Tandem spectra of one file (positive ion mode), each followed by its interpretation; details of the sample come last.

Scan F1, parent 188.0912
82.0651 4
84.0445 19 C4H6NO+
84.0810 5 C5H10N+
96.0807 3
98.0599 4
99.0441 4 C5H7O2+ (C3H7NO2 lost)
100.0756 3
110.0601 15 C6H8NO+ (C2H6O3 lost)
114.0915 4 C6H12NO+ (C2H2O3 lost)
124.0758 5 C7H10NO+ (CH2O2 + H2O lost)
128.0706 55 C6H10NO2+ (C2H4O2 lost)
128.1069 3
142.0862 9 C7H12NO2+ (CH2O2 lost)
142.1226 13
144.0374 6
170.0811 100 C8H12NO3+ (H2O lost)
170.1172 7
188.0916 43 C8H14NO4+ (precursor)
Result: Best ion formula, uncertain: C8H14NO4+. Retention 0.4 min.

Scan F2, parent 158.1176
84.0809 3 C5H10N+ (C3H6O2 lost)
86.0600 3
98.0602 4
98.0964 100 C6H12N+ (C2H4O2 lost)
99.0439 3 C5H7O2+ (C3H9N lost)
102.0913 3 C5H12NO+ (C3H4O lost)
112.0756 4 C6H10NO+ (C2H6O lost)
114.0549 9
116.0705 5 C5H10NO2+ (C3H6 lost)
123.1167 4
125.0025 2
140.0703 5
140.1069 3
140.1433 3
158.1176 78 C8H16NO2+ (precursor)
Result: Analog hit: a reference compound | CCNC(CCCC(=O)O)C(=O)O | [M+H]+ | delta -31.9898 | -O2. 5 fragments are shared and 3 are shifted. Formula C8H15NO2, [M+H]+. Treat the relationship as a lead only. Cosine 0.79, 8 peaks. Retention 0.4 min.

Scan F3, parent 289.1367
85.0397 9 C3H5N2O+
90.0661 13
102.0662 22 C3H8N3O+
114.0662 27 C4H8N3O+
116.0455 33 C3H6N3O2+
133.0719 55
139.0501 16
145.0719 100 C4H9N4O2+
157.0604 8
157.0718 39 C5H9N4O2+
173.0121 7
174.0986 5 C5H12N5O2+
188.0781 10 C5H10N5O3+
191.0228 5
200.0771 9 C6H10N5O3+ (C2H7N3O lost)
217.1041 16 C6H13N6O3+ (C2H4N2O lost)
229.1034 4
271.1672 5
Result: Composition C8H17N8O4+; not identified further. Retention 0.5 min.

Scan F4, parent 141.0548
81.0336 10 C5H5O+ (C2H4O2 lost)
85.0285 5 C4H5O2+ (C3H4O lost)
95.0491 14 C6H7O+ (CH2O2 lost)
95.0855 9
97.0284 5 C5H5O2+ (C2H4O lost)
97.0648 8 C6H9O+ (CO2 lost)
99.0440 4
109.0284 100 C6H5O2+ (CH4O lost)
113.0344 5
113.0596 4 C6H9O2+ (CO lost)
123.0441 2
123.0803 5
123.0914 3
141.0543 11 C7H9O3+ (precursor)
Result: Composition C7H9O3+; not identified further. Retention 0.5 min.

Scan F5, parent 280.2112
84.0809 10 C5H10N+
87.0442 11 C4H7O2+
89.0598 5 C4H9O2+
102.0911 3 C5H12NO+
110.0965 5 C7H12N+
120.0809 5 C8H10N+
128.1068 23 C7H14NO+
134.0808 3 C5H12NO3+
146.1175 9 C7H16NO2+
160.1329 3 C8H18NO2+
186.1489 8 C10H20NO2+ (C3H10O3 lost)
204.1594 70 C10H22NO3+ (C3H8O2 lost)
234.1122 7
244.1328 3
262.1077 4
262.1438 7
262.2013 22 C13H28NO4+ (H2O lost)
280.2115 100 C13H30NO5+ (precursor)
Result: Likely formula C13H29NO5 ([M+H]+, ion C13H30NO5+). Retention 0.5 min.

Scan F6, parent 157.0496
83.0492 6 C5H7O+ (C2H2O3 lost)
93.0697 2
97.0284 100 C5H5O2+ (C2H4O2 lost)
97.0648 16
99.0440 7 C5H7O2+ (C2H2O2 lost)
111.0440 10 C6H7O2+ (CH2O2 lost)
111.0804 8
121.0283 2
125.0234 3
139.0389 4
139.0755 7
157.0496 26 C7H9O4+ (precursor)
Result: Likely formula C7H8O4 ([M+H]+, ion C7H9O4+). Retention 0.6 min.

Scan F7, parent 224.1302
120.0807 7 C8H10N+
152.0706 2
164.1070 85 C10H14NO+ (C2H4O2 lost)
165.1141 2
166.0863 2
178.0720 4
178.0864 4 C10H12NO2+ (C2H6O lost)
178.1221 3
180.0654 2
180.1017 4 C10H14NO2+ (C2H4O lost)
188.1067 2
206.0811 3
206.1178 9 C12H16NO2+ (H2O lost)
206.1535 4
224.1285 100 C12H18NO3+ (precursor)
Result: Composition C12H18NO3+; not identified further. Retention 0.6 min.

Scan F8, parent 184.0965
86.0601 4
87.0441 38 C4H7O2+ (C5H7NO lost)
96.0524 2
98.0600 100 C5H8NO+ (C4H6O2 lost)
99.0439 2
110.0601 2
110.0964 3
138.0913 48 C8H12NO+ (CH2O2 lost)
166.0861 90 C9H12NO2+ (H2O lost)
167.0703 2
184.0965 42 C9H14NO3+ (precursor)
Result: Composition C9H14NO3+; not identified further. Retention 0.7 min.
Structure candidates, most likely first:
  4-(4-oxopentanoylamino)butanoic acid, CC(=O)CCC(=O)NCCCC(=O)O as [M+H-H2O]+ (0.31)
  4-(pent-4-ynoylamino)butanoic acid, C#CCCC(=O)NCCCC(=O)O as [M+H]+ (0.06)
  none of these (0.63)

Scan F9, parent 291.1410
116.0703 1
119.0492 1 C8H7O+
123.0439 17 C7H7O2+
130.1225 4
139.0389 29 C7H7O3+
147.0440 7
151.0386 1
161.0597 2
165.0546 4
179.0697 1
196.9527 1
205.9901 1
207.0652 3
231.1703 1
249.0748 1
249.9799 1
267.9900 1
291.1412 100 C11H24NaO7+ (precursor)
Result: Likely formula C11H24O7 ([M+Na]+, ion C11H24NaO7+). Another ion of the same compound would help confirm this. Retention 0.7 min.

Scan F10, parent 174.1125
75.8752 4
84.0446 13 C4H6NO+ (C4H10O2 lost)
86.0602 5 C4H8NO+ (C4H8O2 lost)
112.0348 5
112.0760 5 C6H10NO+ (C2H6O2 lost)
114.0555 6 C5H8NO2+ (C3H8O lost)
114.0913 100 C6H12NO+ (C2H4O2 lost)
114.1277 69
116.1071 6 C6H14NO+ (C2H2O2 lost)
128.1062 6 C7H14NO+ (CH2O2 lost)
130.1227 8 C7H16NO+ (CO2 lost)
145.0883 10
156.1385 8
158.0970 6
174.1116 12 C8H16NO3+ (precursor)
Result: Likely formula C8H15NO3 ([M+H]+, ion C8H16NO3+). Retention 1.1 min.
Structure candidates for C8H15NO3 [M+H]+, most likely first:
  CC(=O)CC(C)NC(C)C(=O)O (0.07)
  6-Acetamidohexanoic acid, CC(=O)NCCCCCC(=O)O (0.04)
  none of these (0.89)

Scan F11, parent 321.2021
83.0859 3
88.0393 11 C3H6NO2+
99.0440 50 C5H7O2+
100.1120 44 C6H14N+
117.0545 6 C5H9O3+
126.0913 3
143.1178 37 C7H15N2O+
161.0808 35 C7H13O4+
170.1175 50 C9H16NO2+
187.1440 100 C9H19N2O2+
205.1546 6 C9H21N2O3+
259.1643 4
303.1413 35
321.2021 72 C14H29N2O6+ (precursor)
Result: Likely formula C14H28N2O6 ([M+H]+, ion C14H29N2O6+). Retention 1.8 min.

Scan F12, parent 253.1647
87.0442 5 C4H7O2+
89.0597 100 C4H9O2+
103.0753 5 C5H11O2+
107.0702 2 C4H11O3+
133.0858 20 C6H13O3+
147.1014 3 C7H15O3+
151.0968 4 C6H15O4+
177.1124 3 C8H17O4+ (C3H8O2 lost)
207.1012 5
221.0597 2
235.0957 2
253.1669 4 C11H25O6+ (precursor)
Result: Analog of Tetraethyleneglycol monobutyl ether (CCCCOCCOCCOCCOCCO); mass difference +1.9793, +O -CH2. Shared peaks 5, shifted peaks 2. So [M+H]+ of C11H24O6. The formula is firmer than the structure. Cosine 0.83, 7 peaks. Retention 1.9 min.

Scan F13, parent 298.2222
86.0964 6
87.0442 29 C4H7O2+
89.0598 100 C4H9O2+
104.1070 49
124.9994 6
133.0859 51 C6H13O3+
147.1013 11 C7H15O3+
151.0965 7 C6H15O4+
153.0552 5
177.1120 12
184.0585 6
184.0735 13
191.1272 5
211.0574 13
241.9876 5
253.1646 56 C11H25O6+ (C2H7N lost)
280.1247 5
280.1539 4
Result: Composition C13H32NO6+; not identified further. Retention 1.9 min.

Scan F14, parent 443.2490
83.0493 71 C5H7O+
87.0441 12 C4H7O2+
89.0598 14 C4H9O2+
99.0440 64 C5H7O2+
101.0597 5 C5H9O2+
109.0646 3
113.0596 19 C6H9O2+
115.0390 5 C5H7O3+
115.0753 3
117.0546 100 C5H9O3+
127.0753 20 C7H11O2+
131.0702 20 C6H11O3+
133.0858 4 C6H13O3+
141.0910 6 C8H13O2+
157.0858 3
161.0807 7 C7H13O4+
171.1011 3
443.2494 5 C19H39O11+ (precursor)
Result: Best ion formula, uncertain: C19H39O11+. Retention 2.7 min.
Structure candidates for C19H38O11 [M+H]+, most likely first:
  O=C(O)CCOCCOCCOCCOCCOCCOCCOCCOCCO (0.11)
  none of these (0.89)

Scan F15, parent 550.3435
81.0702 5 C6H9+
83.0492 100 C5H7O+
85.0648 4
87.0441 26 C4H7O2+
89.0597 56 C4H9O2+
97.0646 4 C6H9O+
109.0647 14 C7H9O+
113.0596 6 C6H9O2+
127.0753 38 C7H11O2+
131.0701 4
133.0858 29 C6H13O3+
171.1016 11 C9H15O3+
177.1118 4
215.1274 7 C11H19O4+
259.1544 2
339.2008 3
515.3047 4 C23H47O12+ (H2O + NH3 lost)
533.3161 28 C23H49O13+ (NH3 lost)
Result: Likely formula C23H48O13 ([M+NH4]+, ion C23H52NO13+). Retention 2.7 min.
Structure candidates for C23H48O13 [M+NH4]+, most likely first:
  OCCOCCOCCOCCOCCOCC(O)COCCOCCOCCOCCOCCO (in silico) (0.08)
  OCCOCCOCCOCCOCCOCC(O)CC(O)COCCOCCOCCOCCO (in silico) (0.06)
  none of these (0.86)

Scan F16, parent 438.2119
81.0702 9 C6H9+
85.0648 7 C5H9O+
87.0441 13 C4H7O2+
99.0442 6 C5H7O2+
99.0804 25 C6H11O+
101.0597 18 C5H9O2+
102.0550 22
113.0598 4 C6H9O2+
116.0708 6
131.0703 12 C6H11O3+
134.0811 7
159.0809 6 C11H11O+
162.0764 5 C6H12NO4+
184.0736 6
187.0753 10 C12H11O2+
189.0918 4
231.1021 5 C14H15O3+
249.1121 100 C14H17O4+
Result: Composition C22H32NO8+; not identified further. Retention 2.9 min.

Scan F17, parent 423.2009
105.0698 3
107.0491 6 C7H7O+
131.0492 6 C9H7O+
133.0647 5 C9H9O+
137.0596 3
145.0646 3
151.0753 4
161.0597 8 C10H9O2+
163.0753 14 C10H11O2+
167.0702 100 C9H11O3+
181.0856 5 C10H13O3+
187.0755 3
193.0858 17 C11H13O3+
201.0906 3
219.1016 2
233.1170 3
355.1548 3
423.1948 12
Result: Composition C22H31O8+; not identified further. Class: Dibenzylbutane lignans. Retention 3.0 min.

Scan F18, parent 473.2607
81.0701 7 C6H9+
83.0493 7 C5H7O+
98.0965 27 C6H12N+
99.0442 13 C5H7O2+
113.0347 7 C4H5N2O2+
124.0759 11 C7H10NO+
142.0864 13 C7H12NO2+
153.1023 19 C8H13N2O+
181.0972 7 C9H13N2O2+
186.1127 16 C9H16NO3+
224.1030 7 C10H14N3O3+
238.1188 86 C11H16N3O3+
305.1577 9
306.1811 8 C16H24N3O3+
349.1873 100 C16H29O8+
367.2344 36 C18H31N4O4+
393.2139 10 C19H29N4O5+ (C2H8O3 lost)
411.2243 36 C19H31N4O6+ (C2H6O2 lost)
Result: Likely formula C21H36N4O8 ([M+H]+, ion C21H37N4O8+). Retention 3.2 min.

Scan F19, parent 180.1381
79.0544 2 C6H7+
81.0700 16 C6H9+ (C5H9NO lost)
95.0855 16 C7H11+ (C4H7NO lost)
96.0443 2 C5H6NO+ (C6H12 lost)
98.0600 2 C5H8NO+ (C6H10 lost)
106.0652 30 C7H8N+ (C4H10O lost)
109.1011 2 C8H13+ (C3H5NO lost)
110.0599 2 C6H8NO+ (C5H10 lost)
121.1011 2 C9H13+ (C2H5NO lost)
123.1167 14 C9H15+ (C2H3NO lost)
124.0757 17 C7H10NO+ (C4H8 lost)
134.1045 2
135.1167 8 C10H15+ (CH3NO lost)
137.1324 22 C10H17+ (HNCO lost)
152.0705 28
152.1430 4 C10H18N+ (CO lost)
175.0274 2
180.1382 100 C11H18NO+ (precursor)
Result: Composition C11H18NO+; not identified further. Retention 3.6 min.

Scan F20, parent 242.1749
81.0701 20 C6H9+
88.0393 5 C3H6NO2+
95.0855 21 C7H11+
106.0499 3
109.1012 2
118.0499 100 C4H8NO3+
123.1167 6 C9H15+
135.1164 4 C10H15+
136.0600 4
137.1325 51 C10H17+
152.1433 2
180.1383 33 C11H18NO+ (C2H6O2 lost)
224.1653 3
242.1753 44 C13H24NO3+ (precursor)
Result: Composition C13H24NO3+; not identified further. Retention 3.6 min.

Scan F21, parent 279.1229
97.0284 5
109.0648 3
129.0699 3
131.0856 5 C10H11+
137.0961 10
143.0340 4
145.0647 4
149.0962 42 C10H13O+
159.1169 51 C12H15+
161.0959 2 C11H13O+
169.1012 6 C13H13+
177.1276 3 C12H17O+
187.1117 24 C13H15O+ (C2H4O4 lost)
205.1224 30 C13H17O2+ (C2H2O3 lost)
215.1068 9 C14H15O2+ (CH2O2 + H2O lost)
233.1174 86 C14H17O3+ (CH2O2 lost)
261.1120 5 C15H17O4+ (H2O lost)
279.1229 100 C15H19O5+ (precursor)
Result: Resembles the [M+H]+ spectrum of 8,9-epoxy-14-oxo-germacra-1,10E,4,5Z,7,11-trienolide (C=C1C(=O)OC2C=C(C)CCC=C(C=O)C3OC3C12, m/z 261.1121); the precursor differs by +H2O. 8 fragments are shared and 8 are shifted. That gives C15H19O5+. The formula is firmer than the structure. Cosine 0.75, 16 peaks. Retention 3.6 min.

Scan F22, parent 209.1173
79.0544 38 C6H7+
81.0700 45 C6H9+
93.0699 84 C7H9+
95.0855 73 C7H11+
107.0855 77 C8H11+
121.0648 51 C8H9O+ (C4H8O2 lost)
121.1011 49 C9H13+ (C3H4O3 lost)
123.0804 55 C8H11O+ (C4H6O2 lost)
133.1012 44 C10H13+ (C2H4O3 lost)
135.1168 80 C10H15+ (C2H2O3 lost)
139.1117 43
145.1012 66 C11H13+ (CH2O2 + H2O lost)
149.0598 55 C9H9O2+ (C3H8O lost)
151.1118 71
163.1118 100 C11H15O+ (CH2O2 lost)
177.0546 31
191.1066 66 C12H15O2+ (H2O lost)
209.1170 44 C12H17O3+ (precursor)
Result: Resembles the [M+H]+ spectrum of 8-[3-oxo-2-[(E)-pent-2-enyl]cyclopenten-1-yl]octanoic acid (CCC=CCC1=C(CCCCCCCC(=O)O)CCC1=O, m/z 293.2111); the precursor differs by -C6H12. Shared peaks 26, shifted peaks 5. Formula C12H16O3, [M+H]+. The link is tentative. Retention 3.7 min.

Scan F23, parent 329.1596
81.0700 5 C6H9+
83.0492 19 C5H7O+
99.0440 5 C5H7O2+
101.0598 67 C5H9O2+
107.0855 5 C8H11+
109.0648 4 C7H9O+
111.0441 100 C6H7O2+
129.0546 81 C6H9O3+
147.0652 40 C6H11O4+
149.0959 6 C10H13O+
153.0546 13 C8H9O3+
159.1166 6 C12H15+
183.1015 21 C10H15O3+
195.1164 6 C15H15+
201.1120 59 C10H17O4+
233.1168 5 C14H17O3+ (C2H8O4 lost)
270.0889 5
279.1227 9 C15H19O5+ (CH6O2 lost)
Result: Composition C16H25O7+; not identified further. Retention 3.7 min.
Structure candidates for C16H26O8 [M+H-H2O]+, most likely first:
  6-[4-(5-carboxypentanoyloxy)butoxy]-6-oxohexanoic acid, O=C(O)CCCCC(=O)OCCCCOC(=O)CCCCC(=O)O (0.31)
  6-[3-(5-carboxypentanoyloxy)butoxy]-6-oxohexanoic acid, CC(CCOC(=O)CCCCC(=O)O)OC(=O)CCCCC(=O)O (0.12)
  CC(COC(=O)CCCCC(=O)O)COC(=O)CCCCC(=O)O (0.12)
  none of these (0.45)

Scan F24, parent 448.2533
88.0394 27 C3H6NO2+
97.0648 13 C6H9O+
99.0441 5 C5H7O2+
114.0914 13 C6H12NO+
115.0754 100 C6H11O2+
141.0910 22 C8H13O2+
159.1017 47 C8H15O3+
202.1073 14 C9H16NO4+
255.1591 4
273.1697 8 C14H25O5+
430.2436 3
Result: Precursor ion composition C21H38NO9+; no structure assigned. Retention 4.4 min.

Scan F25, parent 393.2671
83.0493 60 C5H7O+
93.0700 64 C7H9+
95.0855 59 C7H11+
99.0441 73 C5H7O2+
107.0856 74 C8H11+
109.0649 69 C7H9O+
121.1012 54 C9H13+
123.0805 66 C8H11O+
125.0962 84 C8H13O+
127.1117 93 C8H15O+
135.0804 64 C9H11O+
139.0753 47 C8H11O2+
145.1013 55 C11H13+
149.0963 49 C10H13O+
163.1117 71 C11H15O+
205.1225 86 C13H17O2+
233.1150 52
393.2643 100 C20H41O5S+ (precursor)
Result: Ion C20H41O5S+; neutral C20H40O5S, RDBE 1; structure open. Retention 4.4 min.

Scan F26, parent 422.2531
89.0598 4
107.0492 6 C7H7O+
107.0853 2
133.0861 3
135.0804 63 C9H11O+
161.0963 3
179.1067 100 C11H15O2+
223.1330 35 C13H19O3+
267.1594 6 C15H23O4+
364.2173 4
404.2876 7
422.2519 8 C23H36NO6+ (precursor)
Result: Likely formula C23H32O6 ([M+NH4]+, ion C23H36NO6+). Retention 4.5 min.
Structure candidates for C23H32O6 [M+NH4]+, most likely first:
  CC(C)(c1ccc(OCCOCCO)cc1)c1ccc(OCCOCCO)cc1 (0.18)
  CC(C)(c1ccc(OCCO)cc1)c1ccc(OCCOCCOCCO)cc1 (in silico) (0.18)
  none of these (0.64)

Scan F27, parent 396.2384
83.0492 17 C5H7O+
95.0854 4 C7H11+
101.0597 65 C5H9O2+
107.0857 5 C8H11+
111.0441 100 C6H7O2+
125.0961 10 C8H13O+
126.0993 4
129.0546 82 C6H9O3+
135.1169 10 C10H15+
140.0708 9 C7H10NO2+
147.0652 43 C6H11O4+
152.1434 38 C10H18N+
178.1226 11 C11H16NO+
183.1016 20 C10H15O3+
196.1329 7 C11H18NO2+
201.1121 78 C10H17O4+
268.1906 18 C15H26NO3+
396.2384 42 C21H34NO6+ (precursor)
Result: Level 4: C21H33NO6 | [M+H]+. Retention 4.7 min.

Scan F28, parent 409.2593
79.0545 9 C6H7+
81.0700 20 C6H9+
83.0856 9 C6H11+
91.0543 8 C7H7+
93.0699 14 C7H9+
95.0855 14 C7H11+
97.0649 8 C6H9O+
97.1012 12
99.0442 11 C5H7O2+
105.0700 12 C8H9+
107.0856 17 C8H11+
109.1011 9 C8H13+
119.0857 12 C9H11+
125.0961 20 C8H13O+
133.1014 8 C10H13+
135.0803 8 C9H11O+
147.1167 11 C11H15+
409.2597 100 C23H37O6+ (precursor)
Result: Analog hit: a known compound | CC(=O)OC1C(=O)C(C)=C(CCC(C)CC(=O)O)C2(C)CCCC(C)(C)C12 | [M+H]+ | delta +30.0106 | +CH2O. 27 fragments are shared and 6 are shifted. Formula C23H36O6, [M+H]+. The link is tentative. Retention 4.8 min.

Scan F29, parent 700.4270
87.0442 11 C4H7O2+
89.0597 50 C4H9O2+
93.0699 6 C7H9+
99.0441 5 C5H7O2+
105.0698 100 C8H9+
107.0854 6 C8H11+
119.0851 5 C9H11+
121.0648 15 C8H9O+
121.1012 5 C9H13+
125.0963 7 C8H13O+
131.0854 9 C10H11+
133.0859 28 C6H13O3+
147.0802 5 C10H11O+
165.0903 8 C10H13O2+
177.1123 8 C8H17O4+
225.1275 13 C16H17O+
227.1275 5 C12H19O4+
269.1528 17 C18H21O2+
Result: Likely formula C36H58O12 ([M+NH4]+, ion C36H62NO12+). Retention 5.2 min.

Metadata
Species named by the depositors: Homo sapiens
Instrument: Q Exactive
Study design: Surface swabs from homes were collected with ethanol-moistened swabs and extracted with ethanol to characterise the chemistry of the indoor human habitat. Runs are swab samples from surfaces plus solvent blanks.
Extract: ethanol
Material: surface swab
Setting: house
Data set: Homechem LCMS data
